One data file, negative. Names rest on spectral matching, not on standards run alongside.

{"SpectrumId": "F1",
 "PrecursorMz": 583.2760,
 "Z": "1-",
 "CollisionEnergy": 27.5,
 "peaks": {"59.0138": [42.9, "C2H3O2-"], "71.0139": [17.9, "C3H3O2-"], "72.9929": [6.2, "C2HO3-"], "73.0295": [23.7, "C3H5O2-"], "83.0138": [5.1, "C4H3O2-"], "89.0244": 3.8, "101.0245": [16.5, "C4H5O3-"], "161.0242": [4.2, "C9H5O3-"], "167.1076": [4.6, "C10H15O2-"], "479.2496": 3.8, "497.2765": [9.8, "C26H41O9- (loss of C3H2O3)"], "521.2749": 7.3, "539.2861": [100.0, "C28H43O10- (loss of CO2)"], "540.2905": 13.5}}
Interpretation: C29H43O12-; most likely C29H44O12 as [M-H]-. No structure assigned. (p = 0.96).

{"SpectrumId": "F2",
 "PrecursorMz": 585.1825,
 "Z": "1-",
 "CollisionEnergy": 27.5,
 "peaks": {"61.9880": 3.1, "71.0138": [4.1, "C3H3O2-"], "78.9588": 4.0, "93.0346": [40.2, "C6H5O-"], "96.9600": 14.5, "96.9696": 3.9, "137.0244": [100.0, "C7H5O3-"], "255.2040": 2.2, "299.0763": 15.7, "446.0877": 2.3}}
Interpretation: The ion is C26H33O15-. (p = 1.00).

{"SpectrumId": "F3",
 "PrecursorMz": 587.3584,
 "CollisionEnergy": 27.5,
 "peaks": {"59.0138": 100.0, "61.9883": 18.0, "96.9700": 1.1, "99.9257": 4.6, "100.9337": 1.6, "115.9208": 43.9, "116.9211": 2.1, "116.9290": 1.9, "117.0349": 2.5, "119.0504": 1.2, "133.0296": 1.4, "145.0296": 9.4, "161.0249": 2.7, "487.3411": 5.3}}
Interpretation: No annotation.

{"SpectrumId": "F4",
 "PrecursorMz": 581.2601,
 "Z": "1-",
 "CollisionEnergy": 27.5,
 "peaks": {"59.0138": [100.0, "C2H3O2-"], "61.9882": 10.9, "71.0138": [46.7, "C3H3O2-"], "73.0295": [10.8, "C3H5O2-"], "85.0295": [25.2, "C4H5O2-"], "89.0247": [12.2, "C3H5O3-"], "101.0245": [21.7, "C4H5O3-"], "113.0245": [43.2, "C5H5O3-"], "135.0454": [11.1, "C8H7O2-"], "145.0298": [10.0, "C9H5O2-"], "161.0250": [11.9, "C9H5O3-"], "161.0456": [25.3, "C6H9O5-"], "315.1948": 12.0, "459.2390": [21.4, "C26H35O7-"]}}
Interpretation: Ion formula probably C29H41O12-. (p = 0.90).

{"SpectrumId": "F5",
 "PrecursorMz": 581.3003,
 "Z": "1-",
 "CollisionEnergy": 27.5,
 "peaks": {"71.0139": [6.2, "C3H3O2-"], "78.9859": [4.9, "CH3O2S-"], "79.9574": 9.0, "80.9652": [55.3, "HO3S-"], "94.9809": [13.3, "CH3O3S-"], "122.9759": [3.0, "C2H3O4S-"], "125.0244": [3.0, "C6H5O3-"], "134.9758": [4.6, "C3H3O4S-"], "148.9915": [5.8, "C4H5O4S-"], "152.9864": [4.5, "C3H5O5S-"], "164.9863": [9.7, "C4H5O5S-"], "225.0074": [14.6, "C6H9O7S-"], "299.0440": [2.7, "C9H15O9S-"], "581.3000": [100.0, "C27H49O11S- (precursor)"]}}
Interpretation: C27H49O11S-; most likely C27H50O11S as [M-H]-. No structure assigned. (p = 0.99).

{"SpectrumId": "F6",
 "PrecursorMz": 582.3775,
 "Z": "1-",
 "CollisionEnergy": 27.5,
 "peaks": {"59.0138": 18.1, "78.9590": [17.3, "O3P-"], "80.9652": 7.7, "94.9808": 1.8, "152.9964": [2.6, "C3H6O5P-"], "164.9866": 1.4, "168.0429": [2.9, "C4H11NO4P-"], "224.0691": [8.3, "C7H15NO5P-"], "225.0069": 1.6, "242.0801": [1.5, "C7H17NO6P-"], "283.2641": [100.0, "C18H35O2-"], "284.2678": 7.7, "508.3405": [67.8, "C25H51NO7P- (loss of C3H6O2)"], "509.3438": 9.1}}
Interpretation: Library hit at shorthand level: LPC 18:0 | C26H54NO7P | [M+CH3COO]-. Branching and the place of the chain on the backbone are not determined. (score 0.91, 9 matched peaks).

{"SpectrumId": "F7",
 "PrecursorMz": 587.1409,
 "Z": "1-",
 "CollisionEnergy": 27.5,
 "peaks": {"59.0138": [24.5, "C2H3O2-"], "68.9981": [6.6, "C3HO2-"], "117.0347": [22.3, "C8H5O-"], "119.0503": [77.8, "C8H7O-"], "133.0296": [8.9, "C8H5O2-"], "135.0451": [9.4, "C8H7O2-"], "143.0503": [33.9, "C10H7O-"], "145.0296": [45.2, "C9H5O2-"], "161.0246": [19.7, "C9H5O3-"], "163.0401": [100.0, "C9H7O3-"], "179.0348": [5.9, "C9H7O4-"], "187.0400": [71.8, "C11H7O3-"], "439.1393": 10.5, "499.1612": [11.9, "C26H27O10- (loss of C2O4)"]}}
Interpretation: C28H27O14-; most likely C28H28O14 as [M-H]-. No structure assigned. (p = 0.92).

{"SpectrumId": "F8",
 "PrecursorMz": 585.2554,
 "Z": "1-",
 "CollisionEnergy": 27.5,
 "peaks": {"59.0138": [22.5, "C2H3O2-"], "61.9883": 5.0, "71.0138": [5.5, "C3H3O2-"], "72.9931": [5.7, "C2HO3-"], "89.0246": [3.0, "C3H5O3-"], "101.0244": [3.1, "C4H5O3-"], "135.0818": [4.0, "C9H11O-"], "137.0244": [3.3, "C7H5O3-"], "153.0921": [18.0, "C9H13O2-"], "169.0870": [3.1, "C9H13O3-"], "197.0818": [4.0, "C10H13O4-"], "215.0922": [20.2, "C10H15O5-"], "387.1655": 4.5, "585.2550": [100.0, "C28H41O13- (precursor)"]}}
Interpretation: The ion is C28H41O13-. (p = 0.99).

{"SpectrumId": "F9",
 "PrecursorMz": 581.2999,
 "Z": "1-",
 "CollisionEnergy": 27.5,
 "peaks": {"71.0138": [6.1, "C3H3O2-"], "78.9859": [5.0, "CH3O2S-"], "79.9574": 8.7, "80.9652": [61.2, "HO3S-"], "94.9808": [12.7, "CH3O3S-"], "106.9809": [2.8, "C2H3O3S-"], "122.9759": [2.7, "C2H3O4S-"], "125.0243": [2.6, "C6H5O3-"], "134.9758": [4.4, "C3H3O4S-"], "148.9915": [5.3, "C4H5O4S-"], "152.9863": [5.0, "C3H5O5S-"], "164.9863": [9.0, "C4H5O5S-"], "225.0075": [13.4, "C6H9O7S-"], "581.2997": [100.0, "C27H49O11S- (precursor)"]}}
Interpretation: C27H49O11S-; most likely C27H50O11S as [M-H]-. No structure assigned. (p = 0.99).

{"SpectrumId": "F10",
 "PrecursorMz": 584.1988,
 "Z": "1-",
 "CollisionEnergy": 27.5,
 "peaks": {"59.0138": [36.6, "C2H3O2-"], "61.9883": 100.0, "71.0139": 2.5, "72.9931": [6.4, "C2HO3-"], "101.0246": 2.1, "121.0297": 3.8, "133.0294": 3.2, "135.0452": 2.5, "161.0247": [7.6, "C9H5O3-"], "162.0281": 1.9, "421.1876": 3.4, "422.1901": 6.0, "435.2014": 3.1, "503.3419": 1.9}}
Interpretation: Level 4: C26H34NO14-.

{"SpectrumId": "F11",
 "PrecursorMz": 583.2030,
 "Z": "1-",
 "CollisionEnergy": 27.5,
 "peaks": {"151.0400": [11.6, "C8H7O3-"], "161.0248": [10.4, "C9H5O3-"], "162.0323": [28.9, "C9H6O3-•"], "164.0483": 6.5, "165.0192": [7.3, "C8H5O4-"], "179.0351": [32.3, "C9H7O4-"], "179.0708": 12.1, "180.0428": [77.3, "C9H8O4-•"], "194.0584": [23.4, "C10H10O4-•"], "195.0663": [100.0, "C10H11O4-"], "209.0820": [76.0, "C11H13O4-"], "249.0767": [9.6, "C13H13O5-"], "373.1287": 7.3, "421.1516": [11.2, "C21H25O9-"]}}
Interpretation: C27H35O14-; most likely C27H36O14 as [M-H]-. No structure assigned. (p = 0.99).

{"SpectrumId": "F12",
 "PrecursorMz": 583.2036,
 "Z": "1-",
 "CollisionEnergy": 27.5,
 "peaks": {"69.9109": 8.7, "135.0455": [13.4, "C8H7O2-"], "137.0244": [13.8, "C7H5O3-"], "151.0401": [14.1, "C8H7O3-"], "161.0246": [10.5, "C9H5O3-"], "162.0322": [28.2, "C9H6O3-•"], "179.0350": [39.2, "C9H7O4-"], "179.0708": 14.7, "180.0429": [80.9, "C9H8O4-•"], "194.0585": [22.9, "C10H10O4-•"], "195.0663": [100.0, "C10H11O4-"], "209.0820": [82.8, "C11H13O4-"], "249.0764": 9.2, "421.1515": [11.9, "C21H25O9-"]}}
Interpretation: C27H35O14-; most likely C27H36O14 as [M-H]-. No structure assigned. (p = 0.99).

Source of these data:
Organism listed for the study: Perilla frutescens
Instrument: Q Exactive
Data set: Reference metabolome of Perilla frutescens, several tissues, redundant spectra removed
